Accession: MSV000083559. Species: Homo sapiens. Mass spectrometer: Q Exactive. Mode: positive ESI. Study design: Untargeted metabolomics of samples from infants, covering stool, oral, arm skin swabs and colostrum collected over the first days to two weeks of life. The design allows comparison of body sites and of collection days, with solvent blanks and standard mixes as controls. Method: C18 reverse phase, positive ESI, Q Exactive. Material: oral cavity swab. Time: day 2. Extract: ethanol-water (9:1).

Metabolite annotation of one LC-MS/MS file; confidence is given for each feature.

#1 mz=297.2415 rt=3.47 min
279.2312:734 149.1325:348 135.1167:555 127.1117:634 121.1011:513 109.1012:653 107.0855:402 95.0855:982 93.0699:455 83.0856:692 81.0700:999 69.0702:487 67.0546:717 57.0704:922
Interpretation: Composition C18H33O3+; not identified further.

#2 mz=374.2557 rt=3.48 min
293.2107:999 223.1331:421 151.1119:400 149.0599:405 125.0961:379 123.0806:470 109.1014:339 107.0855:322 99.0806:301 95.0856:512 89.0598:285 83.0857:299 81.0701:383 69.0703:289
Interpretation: C19H36NO6+; most likely C19H32O6 as [M+NH4]+. No structure assigned.

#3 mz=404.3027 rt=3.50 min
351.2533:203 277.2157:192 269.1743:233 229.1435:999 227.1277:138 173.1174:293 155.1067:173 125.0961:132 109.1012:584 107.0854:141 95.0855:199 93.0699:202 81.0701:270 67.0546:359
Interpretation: C21H42NO6+; most likely C21H38O6 as [M+NH4]+. No structure assigned.

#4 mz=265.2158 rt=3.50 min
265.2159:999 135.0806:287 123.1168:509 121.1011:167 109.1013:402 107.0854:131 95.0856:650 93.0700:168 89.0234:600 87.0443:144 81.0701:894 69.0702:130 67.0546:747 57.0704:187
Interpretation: Composition C17H29O2+; not identified further.

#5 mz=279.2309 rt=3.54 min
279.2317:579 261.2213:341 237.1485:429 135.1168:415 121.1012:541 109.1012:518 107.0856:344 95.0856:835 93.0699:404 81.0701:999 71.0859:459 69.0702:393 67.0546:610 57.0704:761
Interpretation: Composition C18H31O2+; not identified further.

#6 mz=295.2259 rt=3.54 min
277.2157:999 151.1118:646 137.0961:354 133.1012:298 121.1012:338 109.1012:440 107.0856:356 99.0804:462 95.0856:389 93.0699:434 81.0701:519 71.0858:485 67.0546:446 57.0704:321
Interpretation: Composition C18H31O3+; not identified further. Likely class: Fatty Acyls.

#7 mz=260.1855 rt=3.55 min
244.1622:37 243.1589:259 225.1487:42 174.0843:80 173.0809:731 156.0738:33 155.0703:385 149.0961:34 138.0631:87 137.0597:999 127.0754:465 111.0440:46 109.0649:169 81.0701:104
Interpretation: C13H26NO4+; most likely C13H22O4 as [M+NH4]+. No structure assigned.

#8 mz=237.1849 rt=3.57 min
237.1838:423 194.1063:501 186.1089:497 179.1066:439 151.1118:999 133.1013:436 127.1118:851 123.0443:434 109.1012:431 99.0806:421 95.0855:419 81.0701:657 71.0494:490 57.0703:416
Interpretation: C15H25O2+; most likely C15H24O2 as [M+H]+. No structure assigned.

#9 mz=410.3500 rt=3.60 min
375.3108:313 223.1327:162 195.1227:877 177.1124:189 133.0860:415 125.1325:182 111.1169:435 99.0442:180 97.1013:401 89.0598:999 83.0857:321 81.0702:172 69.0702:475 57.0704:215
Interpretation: C21H48NO6+; most likely C21H44O6 as [M+NH4]+. No structure assigned.

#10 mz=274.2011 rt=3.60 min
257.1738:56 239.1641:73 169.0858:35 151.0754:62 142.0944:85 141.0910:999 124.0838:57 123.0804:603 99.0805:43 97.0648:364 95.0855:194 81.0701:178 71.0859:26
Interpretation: C14H28NO4+; most likely C14H24O4 as [M+NH4]+. No structure assigned.

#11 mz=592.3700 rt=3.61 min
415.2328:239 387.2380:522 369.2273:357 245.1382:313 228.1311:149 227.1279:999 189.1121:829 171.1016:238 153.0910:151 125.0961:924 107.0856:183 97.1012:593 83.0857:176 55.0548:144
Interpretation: C29H54NO11+; most likely C29H50O11 as [M+NH4]+. No structure assigned.

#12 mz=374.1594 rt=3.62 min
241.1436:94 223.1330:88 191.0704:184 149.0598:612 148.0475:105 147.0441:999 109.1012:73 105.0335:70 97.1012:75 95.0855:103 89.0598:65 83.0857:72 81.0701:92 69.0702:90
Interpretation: C20H24NO6+; most likely C20H20O6 as [M+NH4]+. No structure assigned.

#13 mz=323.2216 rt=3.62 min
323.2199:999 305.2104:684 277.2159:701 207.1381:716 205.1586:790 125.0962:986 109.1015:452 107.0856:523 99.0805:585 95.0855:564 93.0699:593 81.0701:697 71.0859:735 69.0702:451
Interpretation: Composition C19H31O4+; not identified further.

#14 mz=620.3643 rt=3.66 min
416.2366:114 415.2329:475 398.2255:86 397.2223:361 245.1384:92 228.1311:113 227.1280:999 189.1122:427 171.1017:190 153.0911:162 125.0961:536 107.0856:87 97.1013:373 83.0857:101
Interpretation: Best ion formula, uncertain: C30H54NO12+.

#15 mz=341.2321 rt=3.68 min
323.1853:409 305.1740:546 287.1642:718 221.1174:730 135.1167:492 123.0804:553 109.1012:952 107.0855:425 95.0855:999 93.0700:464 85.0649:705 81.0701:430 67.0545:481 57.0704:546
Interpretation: Composition C19H33O5+; not identified further.

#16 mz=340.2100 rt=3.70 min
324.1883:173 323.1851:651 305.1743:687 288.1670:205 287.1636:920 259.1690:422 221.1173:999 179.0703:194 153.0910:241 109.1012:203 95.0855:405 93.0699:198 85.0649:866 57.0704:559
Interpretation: C18H30NO5+; most likely C18H26O5 as [M+NH4]+. No structure assigned.

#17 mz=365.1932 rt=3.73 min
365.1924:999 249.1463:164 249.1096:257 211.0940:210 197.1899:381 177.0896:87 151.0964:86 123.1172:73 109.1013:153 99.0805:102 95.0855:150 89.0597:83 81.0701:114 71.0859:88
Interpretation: C18H30NaO6+; most likely C18H30O6 as [M+Na]+. No structure assigned.

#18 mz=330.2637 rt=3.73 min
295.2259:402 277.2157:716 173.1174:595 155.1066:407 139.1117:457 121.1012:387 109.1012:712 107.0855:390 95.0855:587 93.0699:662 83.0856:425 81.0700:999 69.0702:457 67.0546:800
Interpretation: C18H36NO4+; most likely C18H32O4 as [M+NH4]+. No structure assigned.

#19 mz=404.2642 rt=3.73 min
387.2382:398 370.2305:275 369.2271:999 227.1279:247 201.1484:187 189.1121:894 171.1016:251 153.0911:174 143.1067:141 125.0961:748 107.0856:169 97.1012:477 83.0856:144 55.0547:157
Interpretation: C20H38NO7+; most likely C20H34O7 as [M+NH4]+. No structure assigned.

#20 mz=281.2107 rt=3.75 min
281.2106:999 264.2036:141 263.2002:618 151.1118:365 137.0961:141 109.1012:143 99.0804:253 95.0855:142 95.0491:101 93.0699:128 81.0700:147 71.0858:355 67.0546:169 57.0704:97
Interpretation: Level 3: related to FA 18:2;O, with -CH4 (-16.0313 Da). Likely C17H28O3, observed as [M+H]+. The link is tentative.

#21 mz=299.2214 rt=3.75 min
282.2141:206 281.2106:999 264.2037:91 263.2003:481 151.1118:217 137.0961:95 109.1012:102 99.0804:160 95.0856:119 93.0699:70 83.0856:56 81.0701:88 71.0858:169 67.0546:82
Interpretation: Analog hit: FA 18:2;O | [M+H]+ | delta +1.9793 | +O -CH2. Likely C17H30O4, observed as [M+H]+. Treat the relationship as a lead only.

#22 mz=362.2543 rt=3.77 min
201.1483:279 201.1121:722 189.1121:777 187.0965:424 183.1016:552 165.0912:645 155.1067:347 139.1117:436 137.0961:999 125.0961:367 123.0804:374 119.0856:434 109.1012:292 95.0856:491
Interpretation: C18H36NO6+; most likely C18H32O6 as [M+NH4]+. No structure assigned. Likely class: Fatty Acyls.

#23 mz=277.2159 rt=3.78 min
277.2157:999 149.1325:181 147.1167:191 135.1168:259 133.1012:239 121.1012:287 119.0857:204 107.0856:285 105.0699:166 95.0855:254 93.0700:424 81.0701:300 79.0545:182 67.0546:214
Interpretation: Composition C18H29O2+; not identified further.

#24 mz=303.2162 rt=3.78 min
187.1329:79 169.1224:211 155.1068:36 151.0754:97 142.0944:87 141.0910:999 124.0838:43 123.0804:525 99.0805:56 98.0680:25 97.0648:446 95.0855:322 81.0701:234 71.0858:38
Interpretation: C16H31O5+; most likely C16H30O5 as [M+H]+. No structure assigned.

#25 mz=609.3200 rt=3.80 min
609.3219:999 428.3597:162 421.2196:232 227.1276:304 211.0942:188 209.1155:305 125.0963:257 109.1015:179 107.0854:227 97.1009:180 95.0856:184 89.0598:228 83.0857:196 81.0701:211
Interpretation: C30H50NaO11+; most likely C30H50O11 as [M+Na]+. No structure assigned. Likely class: Glycerolipids. This ion alone may not settle the call.

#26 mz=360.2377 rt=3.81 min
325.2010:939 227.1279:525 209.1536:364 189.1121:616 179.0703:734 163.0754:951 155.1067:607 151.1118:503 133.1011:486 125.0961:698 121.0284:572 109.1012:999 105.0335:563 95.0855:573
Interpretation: Composition C18H34NO6+; not identified further.

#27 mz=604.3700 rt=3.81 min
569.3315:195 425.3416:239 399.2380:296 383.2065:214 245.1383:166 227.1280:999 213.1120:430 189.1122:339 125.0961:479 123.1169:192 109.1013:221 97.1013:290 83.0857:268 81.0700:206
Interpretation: C30H54NO11+; most likely C30H50O11 as [M+NH4]+. No structure assigned. Likely class: Glycerolipids.

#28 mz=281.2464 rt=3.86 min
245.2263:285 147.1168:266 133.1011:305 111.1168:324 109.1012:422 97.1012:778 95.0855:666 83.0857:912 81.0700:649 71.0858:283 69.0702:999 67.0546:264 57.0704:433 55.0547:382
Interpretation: Composition C18H33O2+; not identified further. Likely class: Fatty Acyls.

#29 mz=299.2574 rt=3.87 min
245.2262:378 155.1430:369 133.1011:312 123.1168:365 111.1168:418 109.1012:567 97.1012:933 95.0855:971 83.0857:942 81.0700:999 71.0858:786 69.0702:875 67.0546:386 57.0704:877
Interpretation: Composition C18H35O3+; not identified further. Likely class: Fatty Acyls.

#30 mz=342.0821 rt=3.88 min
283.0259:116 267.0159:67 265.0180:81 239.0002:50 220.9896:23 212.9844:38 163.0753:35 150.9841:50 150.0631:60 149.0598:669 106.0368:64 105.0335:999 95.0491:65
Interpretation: No confident match or formula.

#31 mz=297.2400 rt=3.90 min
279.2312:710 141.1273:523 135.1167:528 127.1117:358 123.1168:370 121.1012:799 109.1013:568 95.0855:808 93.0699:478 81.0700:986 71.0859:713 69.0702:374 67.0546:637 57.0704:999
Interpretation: Composition C18H33O3+; not identified further.

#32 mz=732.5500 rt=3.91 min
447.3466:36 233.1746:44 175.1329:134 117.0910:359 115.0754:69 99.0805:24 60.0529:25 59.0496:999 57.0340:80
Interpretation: PPG (12), CC(O)COC(C)COC(C)COC(C)COC(C)COC(C)COC(C)COC(C)COC(C)COC(C)COC(C)COC(C)CO; C36H74O13, [M+NH4]+. No standard was run. Likely class: Organooxygen compounds.
Chance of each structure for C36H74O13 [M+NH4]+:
  PPG (12), CC(O)COC(C)COC(C)COC(C)COC(C)COC(C)COC(C)COC(C)COC(C)COC(C)COC(C)COC(C)CO 0.95
  none of these 0.05

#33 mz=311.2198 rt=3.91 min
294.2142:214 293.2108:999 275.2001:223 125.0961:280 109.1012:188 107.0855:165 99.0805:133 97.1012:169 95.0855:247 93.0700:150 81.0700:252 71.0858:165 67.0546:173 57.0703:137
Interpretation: Composition C18H31O4+; not identified further.
